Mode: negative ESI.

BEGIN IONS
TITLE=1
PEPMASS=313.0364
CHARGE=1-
245.0484 999 C10H13O5S- (loss of CHNaO2)
165.0926 685 C10H13O2-
80.9648 235 HO3S-
79.9570 179
164.0844 42
108.0220 25
246.0524 20
END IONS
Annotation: Likely formula C10H14O5S ([M-H+HCOONa]-, ion C11H14NaO7S-). This ion alone may not settle the call. Estimated probability 0.93. Observed at 9.7 min. Collision energy 40.

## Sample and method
Organism: Canis lupus familiaris
MS platform: Thermo Q Exactive Orbitrap
Preparation in this study: Serum (100 µL) precipitated with 8:1:1 acetonitrile:methanol:acetone, dried, reconstituted in 0.1% formic acid; reversed-phase C18-PFP UHPLC, Q Exactive Orbitrap, positive and negative ESI separate injections.
Material: serum
Sample: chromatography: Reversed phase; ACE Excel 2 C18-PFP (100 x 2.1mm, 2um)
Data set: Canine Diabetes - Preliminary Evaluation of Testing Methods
